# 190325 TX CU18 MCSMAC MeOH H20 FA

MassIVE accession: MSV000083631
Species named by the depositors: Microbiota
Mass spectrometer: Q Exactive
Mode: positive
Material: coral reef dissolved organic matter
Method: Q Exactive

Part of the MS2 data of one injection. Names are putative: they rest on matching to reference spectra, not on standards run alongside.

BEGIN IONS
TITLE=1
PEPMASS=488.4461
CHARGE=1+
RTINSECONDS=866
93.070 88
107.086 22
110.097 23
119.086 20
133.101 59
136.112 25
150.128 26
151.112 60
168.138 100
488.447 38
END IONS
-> Fragment formulas: 168.138 C10H18NO+, 151.112 C10H15O+, 133.101 C10H13+, 93.070 C7H9+. The ion is C32H58NO2+. Confidence 0.93.

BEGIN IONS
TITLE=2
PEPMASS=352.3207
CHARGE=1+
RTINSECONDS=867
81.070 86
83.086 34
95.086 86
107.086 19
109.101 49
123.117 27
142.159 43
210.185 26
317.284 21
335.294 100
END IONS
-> Main product ions: 335.294 C22H39O2+, 95.086 C7H11+, 81.070 C6H9+. The ion is C22H42NO2+. Confidence 1.00.

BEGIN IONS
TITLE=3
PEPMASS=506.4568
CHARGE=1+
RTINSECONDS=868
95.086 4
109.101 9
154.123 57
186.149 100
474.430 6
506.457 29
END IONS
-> Assigned ions: 186.149 C10H20NO2+, 154.123 C9H16NO+. The ion is C32H60NO3+. Confidence 0.99.

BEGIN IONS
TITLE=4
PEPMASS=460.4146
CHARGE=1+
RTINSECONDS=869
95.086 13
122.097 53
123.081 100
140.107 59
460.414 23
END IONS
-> Fragments: 140.107 C8H14NO+, 123.081 C8H11O+, 122.097 C8H12N+, 95.086 C7H11+. Best ion formula, uncertain: C30H54NO2+. Confidence 0.90.
Ranked candidates for C30H53NO2 [M+H]+: CCCCCCCCC=CCCCCCCCCCCCC(=O)NCCC1=CC=C(O)CC1 (in silico), p=10%; something else, p=90%

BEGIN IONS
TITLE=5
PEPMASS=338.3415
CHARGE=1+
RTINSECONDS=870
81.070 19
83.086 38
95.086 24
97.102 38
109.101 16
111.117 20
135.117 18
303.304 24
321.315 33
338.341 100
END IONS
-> Fragments: 135.117 C10H15+, 111.117 C8H15+, 97.102 C7H13+, 95.086 C7H11+, 83.086 C6H11+, 81.070 C6H9+. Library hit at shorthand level: FA 22:1 amide | C22H43NO | [M+H]+. Compound class: fatty acid amide.

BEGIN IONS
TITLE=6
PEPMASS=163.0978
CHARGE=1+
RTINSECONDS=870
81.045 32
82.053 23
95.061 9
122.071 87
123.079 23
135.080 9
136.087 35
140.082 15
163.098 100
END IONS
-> Assigned ions: 136.087 C7H10N3+, 122.071 C6H8N3+, 81.045 C4H5N2+. The ion is C8H11N4+. Confidence 1.00.

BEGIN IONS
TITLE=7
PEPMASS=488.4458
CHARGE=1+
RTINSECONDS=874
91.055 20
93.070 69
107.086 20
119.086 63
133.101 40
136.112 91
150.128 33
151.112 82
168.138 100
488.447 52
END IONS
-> Assigned ions: 168.138 C10H18NO+, 151.112 C10H15O+, 136.112 C9H14N+. Best ion formula, uncertain: C32H58NO2+. Confidence 0.69.

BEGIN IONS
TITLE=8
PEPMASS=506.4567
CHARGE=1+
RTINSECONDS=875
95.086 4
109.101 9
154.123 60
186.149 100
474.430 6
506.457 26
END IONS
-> The ion is C32H60NO3+. Confidence 0.99.

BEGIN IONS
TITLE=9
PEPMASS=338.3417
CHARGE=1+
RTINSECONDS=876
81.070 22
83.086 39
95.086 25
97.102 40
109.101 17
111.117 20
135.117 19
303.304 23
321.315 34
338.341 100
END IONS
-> The ion is C22H44NO+. Class: Fatty Acyls. Confidence 1.00.

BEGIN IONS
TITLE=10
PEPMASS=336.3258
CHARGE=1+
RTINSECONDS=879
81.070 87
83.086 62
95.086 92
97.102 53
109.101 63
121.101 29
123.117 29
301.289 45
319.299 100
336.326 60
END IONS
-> Peaks explained: 319.299 C22H39O+, 109.101 C8H13+, 97.102 C7H13+, 95.086 C7H11+, 83.086 C6H11+, 81.070 C6H9+. Ion C22H42NO+, likely [M+H]+ of C22H41NO; structure open. Confidence 0.95.

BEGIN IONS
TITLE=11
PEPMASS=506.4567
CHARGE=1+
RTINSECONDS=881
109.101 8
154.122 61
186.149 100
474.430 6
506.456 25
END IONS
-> Main product ions: 186.149 C10H20NO2+, 154.122 C9H16NO+, 109.101 C8H13+. Ion C32H60NO3+, likely [M+H]+ of C32H59NO3; structure open. Confidence 0.91.
Ranked candidates for C32H59NO3 [M+H]+: CCCCCCCCC=CCCCCCCCCCCCC(=O)NCC1(CC(=O)OC)CCCCC1 (in silico), p=20%; something else, p=80%

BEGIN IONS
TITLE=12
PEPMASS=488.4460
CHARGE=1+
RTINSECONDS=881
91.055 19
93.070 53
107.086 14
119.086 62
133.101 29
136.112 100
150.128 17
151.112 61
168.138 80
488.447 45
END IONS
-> Fragment formulas: 168.138 C10H18NO+, 151.112 C10H15O+, 136.112 C9H14N+, 133.101 C10H13+, 119.086 C9H11+, 93.070 C7H9+. Best ion formula, uncertain: C32H58NO2+. Confidence 0.69.

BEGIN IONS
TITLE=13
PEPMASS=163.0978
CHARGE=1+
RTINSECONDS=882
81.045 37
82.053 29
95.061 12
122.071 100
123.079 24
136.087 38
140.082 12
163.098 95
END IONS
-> Main product ions: 136.087 C7H10N3+, 122.071 C6H8N3+. The ion is C8H11N4+. Confidence 1.00.

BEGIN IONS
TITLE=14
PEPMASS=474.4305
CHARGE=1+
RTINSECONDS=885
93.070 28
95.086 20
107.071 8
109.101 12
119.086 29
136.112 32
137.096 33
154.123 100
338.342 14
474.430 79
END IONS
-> Main product ions: 154.123 C9H16NO+, 137.096 C9H13O+, 136.112 C9H14N+, 119.086 C9H11+. Best ion formula, uncertain: C31H56NO2+. Confidence 0.82.

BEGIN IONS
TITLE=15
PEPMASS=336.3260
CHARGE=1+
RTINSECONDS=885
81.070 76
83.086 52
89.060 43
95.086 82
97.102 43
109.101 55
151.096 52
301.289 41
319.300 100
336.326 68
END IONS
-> Assigned ions: 319.300 C22H39O+, 109.101 C8H13+, 95.086 C7H11+, 81.070 C6H9+. Ion C22H42NO+, likely [M+H]+ of C22H41NO; structure open. Confidence 0.94.

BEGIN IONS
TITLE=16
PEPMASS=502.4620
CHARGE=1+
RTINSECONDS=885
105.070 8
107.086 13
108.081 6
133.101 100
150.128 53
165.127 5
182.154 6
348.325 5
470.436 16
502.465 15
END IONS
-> Assigned ions: 470.436 C32H56NO+, 150.128 C10H16N+, 133.101 C10H13+, 107.086 C8H11+. Best ion formula, uncertain: C33H60NO2+. Confidence 0.86.

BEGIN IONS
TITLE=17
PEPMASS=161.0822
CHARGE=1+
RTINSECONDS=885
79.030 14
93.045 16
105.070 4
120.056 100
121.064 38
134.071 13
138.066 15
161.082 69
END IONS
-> Main product ions: 134.071 C7H8N3+, 120.056 C6H6N3+, 93.045 C5H5N2+, 79.030 C4H3N2+. The ion is C8H9N4+. Confidence 1.00.

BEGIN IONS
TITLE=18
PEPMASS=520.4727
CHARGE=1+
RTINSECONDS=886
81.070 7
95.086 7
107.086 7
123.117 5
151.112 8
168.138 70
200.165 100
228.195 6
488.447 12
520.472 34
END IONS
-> Fragments: 200.165 C11H22NO2+, 168.138 C10H18NO+. Best ion formula, uncertain: C33H62NO3+. Confidence 0.84.

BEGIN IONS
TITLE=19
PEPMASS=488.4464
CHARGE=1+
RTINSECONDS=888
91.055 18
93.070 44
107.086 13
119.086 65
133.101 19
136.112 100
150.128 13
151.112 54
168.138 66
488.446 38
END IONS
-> Assigned ions: 168.138 C10H18NO+, 136.112 C9H14N+. Best ion formula, uncertain: C32H58NO2+. Confidence 0.69.

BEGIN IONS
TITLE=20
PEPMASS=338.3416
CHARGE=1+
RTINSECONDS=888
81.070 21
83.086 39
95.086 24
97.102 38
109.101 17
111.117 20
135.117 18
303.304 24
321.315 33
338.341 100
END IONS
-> Fragment formulas: 97.102 C7H13+, 83.086 C6H11+. The ion is C22H44NO+. Class: Fatty Acyls. Confidence 1.00.
